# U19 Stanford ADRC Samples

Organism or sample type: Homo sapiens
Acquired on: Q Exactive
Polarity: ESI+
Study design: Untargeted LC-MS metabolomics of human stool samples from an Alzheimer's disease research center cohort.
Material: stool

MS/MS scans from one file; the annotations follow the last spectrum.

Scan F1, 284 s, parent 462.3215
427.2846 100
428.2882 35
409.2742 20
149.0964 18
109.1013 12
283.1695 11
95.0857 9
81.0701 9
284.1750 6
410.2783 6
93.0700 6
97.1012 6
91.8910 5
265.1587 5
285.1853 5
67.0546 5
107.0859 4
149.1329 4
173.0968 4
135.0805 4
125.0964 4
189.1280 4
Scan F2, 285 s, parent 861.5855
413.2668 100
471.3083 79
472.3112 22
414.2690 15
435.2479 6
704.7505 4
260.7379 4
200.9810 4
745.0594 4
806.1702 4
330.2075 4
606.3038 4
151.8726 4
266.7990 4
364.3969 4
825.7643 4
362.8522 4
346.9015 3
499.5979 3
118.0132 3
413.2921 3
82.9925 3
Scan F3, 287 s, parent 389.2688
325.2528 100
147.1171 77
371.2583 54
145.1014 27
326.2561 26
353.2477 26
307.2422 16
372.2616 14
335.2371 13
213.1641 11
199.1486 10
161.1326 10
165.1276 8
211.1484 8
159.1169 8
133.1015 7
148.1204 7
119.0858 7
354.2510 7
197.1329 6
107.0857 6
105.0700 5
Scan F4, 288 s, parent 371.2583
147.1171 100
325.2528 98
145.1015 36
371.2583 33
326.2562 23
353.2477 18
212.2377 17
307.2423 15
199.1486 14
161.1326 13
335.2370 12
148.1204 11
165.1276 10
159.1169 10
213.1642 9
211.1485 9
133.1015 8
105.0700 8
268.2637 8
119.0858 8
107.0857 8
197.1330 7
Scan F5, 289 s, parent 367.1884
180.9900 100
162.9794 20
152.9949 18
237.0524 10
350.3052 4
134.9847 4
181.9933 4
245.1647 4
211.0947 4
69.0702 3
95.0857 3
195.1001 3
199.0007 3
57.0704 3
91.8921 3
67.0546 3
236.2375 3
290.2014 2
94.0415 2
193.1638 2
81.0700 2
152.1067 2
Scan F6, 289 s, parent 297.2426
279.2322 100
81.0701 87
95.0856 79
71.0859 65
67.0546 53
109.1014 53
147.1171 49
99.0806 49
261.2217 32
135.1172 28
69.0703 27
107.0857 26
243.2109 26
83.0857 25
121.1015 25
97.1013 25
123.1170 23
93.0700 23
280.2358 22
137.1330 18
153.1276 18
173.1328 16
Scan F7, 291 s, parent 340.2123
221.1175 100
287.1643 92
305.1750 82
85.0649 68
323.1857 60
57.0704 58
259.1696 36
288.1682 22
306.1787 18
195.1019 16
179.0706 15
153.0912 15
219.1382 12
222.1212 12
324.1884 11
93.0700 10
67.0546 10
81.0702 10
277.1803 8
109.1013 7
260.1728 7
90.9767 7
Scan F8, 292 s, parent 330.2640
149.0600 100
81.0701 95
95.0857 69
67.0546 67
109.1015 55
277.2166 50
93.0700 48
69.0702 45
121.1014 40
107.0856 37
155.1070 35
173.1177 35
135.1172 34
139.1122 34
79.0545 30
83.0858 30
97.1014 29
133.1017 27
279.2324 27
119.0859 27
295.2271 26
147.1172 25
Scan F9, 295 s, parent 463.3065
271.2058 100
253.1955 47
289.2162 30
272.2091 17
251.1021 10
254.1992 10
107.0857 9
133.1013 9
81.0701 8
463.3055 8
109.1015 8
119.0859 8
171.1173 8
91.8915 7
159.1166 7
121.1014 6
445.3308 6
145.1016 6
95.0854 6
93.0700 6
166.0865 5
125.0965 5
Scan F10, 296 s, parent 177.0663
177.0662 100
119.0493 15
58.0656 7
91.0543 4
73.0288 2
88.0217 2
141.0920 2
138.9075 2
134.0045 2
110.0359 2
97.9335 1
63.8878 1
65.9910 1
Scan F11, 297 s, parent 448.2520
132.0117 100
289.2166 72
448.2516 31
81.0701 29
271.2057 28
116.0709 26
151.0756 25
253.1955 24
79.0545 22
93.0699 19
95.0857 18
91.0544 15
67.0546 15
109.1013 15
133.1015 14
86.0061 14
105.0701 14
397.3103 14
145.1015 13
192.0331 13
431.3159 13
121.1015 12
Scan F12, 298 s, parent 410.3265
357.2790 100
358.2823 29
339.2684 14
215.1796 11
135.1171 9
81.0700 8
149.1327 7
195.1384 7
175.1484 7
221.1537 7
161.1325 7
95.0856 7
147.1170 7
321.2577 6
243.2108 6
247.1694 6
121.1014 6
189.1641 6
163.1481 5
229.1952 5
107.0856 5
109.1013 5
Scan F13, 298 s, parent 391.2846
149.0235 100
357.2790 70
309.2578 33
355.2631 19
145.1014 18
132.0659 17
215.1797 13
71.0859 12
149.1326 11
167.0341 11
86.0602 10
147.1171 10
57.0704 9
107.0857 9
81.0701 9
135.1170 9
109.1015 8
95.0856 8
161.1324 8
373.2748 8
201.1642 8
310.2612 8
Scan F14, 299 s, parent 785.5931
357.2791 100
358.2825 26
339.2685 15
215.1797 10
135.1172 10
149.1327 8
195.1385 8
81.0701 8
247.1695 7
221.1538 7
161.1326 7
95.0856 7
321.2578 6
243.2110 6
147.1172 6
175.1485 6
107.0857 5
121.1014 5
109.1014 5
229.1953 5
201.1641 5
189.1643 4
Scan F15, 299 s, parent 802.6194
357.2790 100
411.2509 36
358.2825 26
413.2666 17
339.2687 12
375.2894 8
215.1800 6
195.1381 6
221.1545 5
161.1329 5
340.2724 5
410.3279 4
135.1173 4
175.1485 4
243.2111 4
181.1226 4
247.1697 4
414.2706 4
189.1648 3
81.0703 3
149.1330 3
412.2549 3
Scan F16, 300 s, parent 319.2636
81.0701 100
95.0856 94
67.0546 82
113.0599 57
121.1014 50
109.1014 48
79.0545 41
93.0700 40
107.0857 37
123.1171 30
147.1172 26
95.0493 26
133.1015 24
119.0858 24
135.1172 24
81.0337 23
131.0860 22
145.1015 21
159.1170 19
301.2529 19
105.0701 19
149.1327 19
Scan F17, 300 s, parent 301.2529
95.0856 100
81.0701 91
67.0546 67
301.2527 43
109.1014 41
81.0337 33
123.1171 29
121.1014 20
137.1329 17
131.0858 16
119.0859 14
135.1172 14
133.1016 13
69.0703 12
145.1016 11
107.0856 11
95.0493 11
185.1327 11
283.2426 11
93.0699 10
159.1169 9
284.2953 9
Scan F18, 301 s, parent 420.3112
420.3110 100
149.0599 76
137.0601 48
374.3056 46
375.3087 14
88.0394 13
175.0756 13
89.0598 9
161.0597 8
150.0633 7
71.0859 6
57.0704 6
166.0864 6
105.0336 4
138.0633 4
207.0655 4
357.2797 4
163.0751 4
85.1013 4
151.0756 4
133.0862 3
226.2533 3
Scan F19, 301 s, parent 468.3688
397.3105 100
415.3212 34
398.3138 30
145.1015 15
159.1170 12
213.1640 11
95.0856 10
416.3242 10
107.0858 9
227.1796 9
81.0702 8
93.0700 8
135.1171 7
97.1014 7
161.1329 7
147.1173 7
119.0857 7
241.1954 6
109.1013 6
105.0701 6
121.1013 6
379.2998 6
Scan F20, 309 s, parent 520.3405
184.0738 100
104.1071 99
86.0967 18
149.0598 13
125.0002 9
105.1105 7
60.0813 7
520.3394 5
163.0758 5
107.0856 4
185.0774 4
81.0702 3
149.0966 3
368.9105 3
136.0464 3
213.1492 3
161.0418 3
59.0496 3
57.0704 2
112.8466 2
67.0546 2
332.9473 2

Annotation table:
F1 (462.3215): Ion C27H44NO5+, likely [M+NH4]+ of C27H40O5; structure open.
Assigned peaks: 67.0546 = C5H7+; 81.0701 = C6H9+; 93.0700 = C7H9+; 95.0857 = C7H11+; 97.1012 = C7H13+; 107.0859 = C8H11+; 109.1013 = C8H13+; 149.0964 = C10H13O+; 285.1853 = C19H25O2+; 409.2742 = C27H37O3+; 427.2846 = C27H39O4+
F2 (861.5855): Unknown.
F3 (389.2688): Ion formula C24H37O4+; adduct and structure open. Class: Steroids and steroid derivatives.
Assigned peaks: 105.0700 = C8H9+; 107.0857 = C8H11+; 119.0858 = C9H11+; 133.1015 = C10H13+; 145.1014 = C11H13+; 147.1171 = C11H15+; 159.1169 = C12H15+; 161.1326 = C12H17+; 165.1276 = C11H17O+; 197.1329 = C15H17+; 199.1486 = C15H19+; 211.1484 = C16H19+; 213.1641 = C16H21+; 307.2422 = C23H31+; 325.2528 = C23H33O+; 335.2371 = C24H31O+; 353.2477 = C24H33O2+; 371.2583 = C24H35O3+
F4 (371.2583): Ion formula C24H35O3+; adduct and structure open. Class: Steroids and steroid derivatives.
Assigned peaks: 105.0700 = C8H9+; 107.0857 = C8H11+; 119.0858 = C9H11+; 133.1015 = C10H13+; 145.1015 = C11H13+; 147.1171 = C11H15+; 159.1169 = C12H15+; 161.1326 = C12H17+; 165.1276 = C11H17O+; 197.1330 = C15H17+; 199.1486 = C15H19+; 211.1485 = C16H19+; 213.1642 = C16H21+; 307.2423 = C23H31+; 325.2528 = C23H33O+; 335.2370 = C24H31O+; 353.2477 = C24H33O2+; 371.2583 = precursor
F5 (367.1884): Ion C16H32O7P+, likely [M+H]+ of C16H31O7P; structure open. Class: Organic phosphonic acids and derivatives.
Assigned peaks: 134.9847 = C3H4O4P+; 152.9949 = C3H6O5P+; 162.9794 = C4H4O5P+; 180.9900 = C4H6O6P+; 237.0524 = C8H14O6P+
Ranked candidates for C16H31O7P [M+H]+: 7% CCCCOC(=O)CC(C(=O)O)P(=O)(OCCCC)OCCCC (in silico); 5% CCCCOC(=O)CC(C(=O)OCCCC)P(=O)(OCC)OCC (in silico); 88% not listed
F6 (297.2426): Ion formula C18H33O3+; adduct and structure open.
Assigned peaks: 67.0546 = C5H7+; 69.0703 = C5H9+; 71.0859 = C5H11+; 81.0701 = C6H9+; 83.0857 = C6H11+; 93.0700 = C7H9+; 95.0856 = C7H11+; 97.1013 = C7H13+; 99.0806 = C6H11O+; 107.0857 = C8H11+; 109.1014 = C8H13+; 121.1015 = C9H13+; 123.1170 = C9H15+; 135.1172 = C10H15+; 137.1330 = C10H17+; 147.1171 = C11H15+; 153.1276 = C10H17O+; 243.2109 = C18H27+; 261.2217 = C18H29O+; 279.2322 = C18H31O2+
F7 (340.2123): Ion C18H30NO5+, likely [M+NH4]+ of C18H26O5; structure open.
Assigned peaks: 57.0704 = C4H9+; 67.0546 = C5H7+; 81.0702 = C6H9+; 85.0649 = C5H9O+; 93.0700 = C7H9+; 109.1013 = C8H13+; 153.0912 = C9H13O2+; 179.0706 = C10H11O3+; 195.1019 = C11H15O3+; 219.1382 = C14H19O2+; 221.1175 = C13H17O3+; 259.1696 = C17H23O2+; 277.1803 = C17H25O3+; 287.1643 = C18H23O3+; 305.1750 = C18H25O4+; 323.1857 = C18H27O5+
F8 (330.2640): Ion formula C18H36NO4+; adduct and structure open.
Assigned peaks: 67.0546 = C5H7+; 69.0702 = C5H9+; 79.0545 = C6H7+; 81.0701 = C6H9+; 83.0858 = C6H11+; 93.0700 = C7H9+; 95.0857 = C7H11+; 97.1014 = C7H13+; 107.0856 = C8H11+; 109.1015 = C8H13+; 119.0859 = C9H11+; 121.1014 = C9H13+; 133.1017 = C10H13+; 135.1172 = C10H15+; 139.1122 = C9H15O+; 147.1172 = C11H15+; 149.0600 = C9H9O2+; 155.1070 = C9H15O2+; 173.1177 = C9H17O3+; 277.2166 = C18H29O2+; 295.2271 = C18H31O3+
F9 (463.3065): Ion C27H43O6+, likely [M+H]+ of C27H42O6; structure open. Class: Steroids and steroid derivatives.
Assigned peaks: 81.0701 = C6H9+; 93.0700 = C7H9+; 95.0854 = C7H11+; 107.0857 = C8H11+; 109.1015 = C8H13+; 119.0859 = C9H11+; 121.1014 = C9H13+; 125.0965 = C8H13O+; 133.1013 = C10H13+; 145.1016 = C11H13+; 159.1166 = C12H15+; 171.1173 = C13H15+; 253.1955 = C19H25+; 271.2058 = C19H27O+; 289.2162 = C19H29O2+; 463.3055 = precursor
F10 (177.0663): Ion formula C9H9N2O2+; adduct and structure open.
Assigned peaks: 73.0288 = C3H5O2+; 91.0543 = C7H7+; 110.0359 = C6H6O2+•; 119.0493 = C8H7O+; 177.0662 = precursor
F11 (448.2520): Best formula C25H37NO4S as [M+H]+; not identified further.
Assigned peaks: 67.0546 = C5H7+; 79.0545 = C6H7+; 81.0701 = C6H9+; 86.0061 = C3H4NS+; 91.0544 = C7H7+; 93.0699 = C7H9+; 95.0857 = C7H11+; 105.0701 = C8H9+; 109.1013 = C8H13+; 116.0709 = C5H10NO2+; 121.1015 = C9H13+; 132.0117 = C4H6NO2S+; 133.1015 = C10H13+; 145.1015 = C11H13+; 151.0756 = C9H11O2+; 192.0331 = C6H10NO4S+; 253.1955 = C19H25+; 271.2057 = C19H27O+; 289.2166 = C19H29O2+; 448.2516 = precursor
F12 (410.3265): C24H40O4, seen as [M+NH4]+. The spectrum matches Deoxycholic acid, CC(CCC(=O)O)C1CCC2C3CCC4CC(O)CCC4(C)C3CC(O)C12C (MSI level 2). Alternative with the same formula: ChenoDeoxyCholic acid (CC(CCC(=O)O)C1CCC2C3C(O)CC4CC(O)CCC4(C)C3CCC12C). Compound class: Lipids and lipid-like molecules / Steroids and steroid derivatives.
Assigned peaks: 81.0700 = C6H9+; 95.0856 = C7H11+; 107.0856 = C8H11+; 109.1013 = C8H13+; 121.1014 = C9H13+; 135.1171 = C10H15+; 147.1170 = C11H15+; 149.1327 = C11H17+; 161.1325 = C12H17+; 163.1481 = C12H19+; 175.1484 = C13H19+; 189.1641 = C14H21+; 195.1384 = C12H19O2+; 215.1796 = C16H23+; 221.1537 = C14H21O2+; 321.2577 = C24H33+; 339.2684 = C24H35O+; 357.2790 = C24H37O2+
F13 (391.2846): Ion formula C24H39O4+; adduct and structure open. Possibly formed in the source.
Assigned peaks: 57.0704 = C4H9+; 71.0859 = C5H11+; 81.0701 = C6H9+; 95.0856 = C7H11+; 107.0857 = C8H11+; 109.1015 = C8H13+; 135.1170 = C10H15+; 145.1014 = C11H13+; 147.1171 = C11H15+; 149.0235 = C8H5O3+; 149.1326 = C11H17+; 161.1324 = C12H17+; 167.0341 = C8H7O4+; 201.1642 = C15H21+; 215.1797 = C16H23+; 309.2578 = C23H33+; 355.2631 = C24H35O2+; 373.2748 = C24H37O3+
F14 (785.5931): Ion formula C48H81O8+; adduct and structure open. Class: Steroids and steroid derivatives.
Assigned peaks: 81.0701 = C6H9+; 95.0856 = C7H11+; 107.0857 = C8H11+; 109.1014 = C8H13+; 121.1014 = C9H13+; 135.1172 = C10H15+; 147.1172 = C11H15+; 149.1327 = C11H17+; 161.1326 = C12H17+; 175.1485 = C13H19+; 189.1643 = C14H21+; 195.1385 = C12H19O2+; 201.1641 = C15H21+; 215.1797 = C16H23+; 221.1538 = C14H21O2+; 229.1953 = C17H25+; 243.2110 = C18H27+; 247.1695 = C16H23O2+; 321.2578 = C24H33+; 339.2685 = C24H35O+; 357.2791 = C24H37O2+
Ranked candidates for C24H40O4 [2M+H]+: 30% Deoxycholic acid, CC(CCC(=O)O)C1CCC2C3CCC4CC(O)CCC4(C)C3CC(O)C12C; 13% ChenoDeoxyCholic acid, CC(CCC(=O)O)C1CCC2C3C(O)CC4CC(O)CCC4(C)C3CCC12C; 5% Hyodeoxycholic acid, CC(CCC(=O)O)C1CCC2C3CC(O)C4CC(O)CCC4(C)C3CCC12C; 4% CC(CCC(=O)O)C1CCC2C3CCC4CC(O)CCC4(C)C3C(O)CC12C; 3% 1beta,3alpha-Dihydroxy-5beta-cholan-24-oic Acid, CC(CCC(=O)O)C1CCC2C3CCC4CC(O)CC(O)C4(C)C3CCC12C; 45% not listed
F15 (802.6194): Ion formula C48H84NO8+; adduct and structure open. This ion alone may not settle the call.
Assigned peaks: 135.1173 = C10H15+; 161.1329 = C12H17+; 195.1381 = C12H19O2+; 215.1800 = C16H23+; 221.1545 = C14H21O2+; 339.2687 = C24H35O+; 357.2790 = C24H37O2+; 375.2894 = C24H39O3+; 410.3279 = C24H44NO4+
F16 (319.2636): Ion formula C21H35O2+; adduct and structure open.
Assigned peaks: 67.0546 = C5H7+; 79.0545 = C6H7+; 81.0337 = C5H5O+; 81.0701 = C6H9+; 93.0700 = C7H9+; 95.0493 = C6H7O+; 95.0856 = C7H11+; 105.0701 = C8H9+; 107.0857 = C8H11+; 109.1014 = C8H13+; 113.0599 = C6H9O2+; 119.0858 = C9H11+; 121.1014 = C9H13+; 123.1171 = C9H15+; 131.0860 = C10H11+; 133.1015 = C10H13+; 135.1172 = C10H15+; 145.1015 = C11H13+; 147.1172 = C11H15+; 149.1327 = C11H17+; 159.1170 = C12H15+; 301.2529 = C21H33O+
F17 (301.2529): Ion formula C21H33O+; adduct and structure open.
Assigned peaks: 67.0546 = C5H7+; 69.0703 = C5H9+; 81.0337 = C5H5O+; 81.0701 = C6H9+; 93.0699 = C7H9+; 95.0493 = C6H7O+; 95.0856 = C7H11+; 107.0856 = C8H11+; 109.1014 = C8H13+; 119.0859 = C9H11+; 121.1014 = C9H13+; 123.1171 = C9H15+; 131.0858 = C10H11+; 133.1016 = C10H13+; 135.1172 = C10H15+; 137.1329 = C10H17+; 145.1016 = C11H13+; 159.1169 = C12H15+; 185.1327 = C14H17+; 283.2426 = C21H31+; 301.2527 = precursor
F18 (420.3112): Ion C25H42NO4+, likely [M+H]+ of C25H41NO4; structure open.
Assigned peaks: 57.0704 = C4H9+; 71.0859 = C5H11+; 85.1013 = C6H13+; 88.0394 = C3H6NO2+; 105.0336 = C7H5O+; 137.0601 = C8H9O2+; 149.0599 = C9H9O2+; 151.0756 = C9H11O2+; 161.0597 = C10H9O2+; 163.0751 = C10H11O2+; 166.0864 = C9H12NO2+; 175.0756 = C11H11O2+; 207.0655 = C11H11O4+; 226.2533 = C15H32N+; 357.2797 = C24H37O2+; 374.3056 = C24H40NO2+; 420.3110 = precursor
F19 (468.3688): trihydroxycholestanoic acid, C27H46O5, [M+NH4]+, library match (level 2). SMILES C1C(O)C2C(CC(O)C3(C)C(C(C)CCCC(C)C(=O)O)CCC23)C2(C)CCC(O)CC12. (Lipids and lipid-like molecules > Steroids and steroid derivatives).
Assigned peaks: 81.0702 = C6H9+; 93.0700 = C7H9+; 95.0856 = C7H11+; 97.1014 = C7H13+; 105.0701 = C8H9+; 107.0858 = C8H11+; 109.1013 = C8H13+; 119.0857 = C9H11+; 121.1013 = C9H13+; 135.1171 = C10H15+; 145.1015 = C11H13+; 147.1173 = C11H15+; 159.1170 = C12H15+; 161.1329 = C12H17+; 213.1640 = C16H21+; 227.1796 = C17H23+; 241.1954 = C18H25+; 379.2998 = C27H39O+; 397.3105 = C27H41O2+; 415.3212 = C27H43O3+
F20 (520.3405): Lipid: LPC 18:2 (C26H50NO7P, [M+H]+).
Assigned peaks: 60.0813 = C3H10N+; 86.0967 = C5H12N+; 104.1071 = C5H14NO+; 107.0856 = C8H11+; 125.0002 = C2H6O4P+; 149.0598 = C9H9O2+; 163.0758 = C10H11O2+; 184.0738 = C5H15NO4P+; 520.3394 = precursor
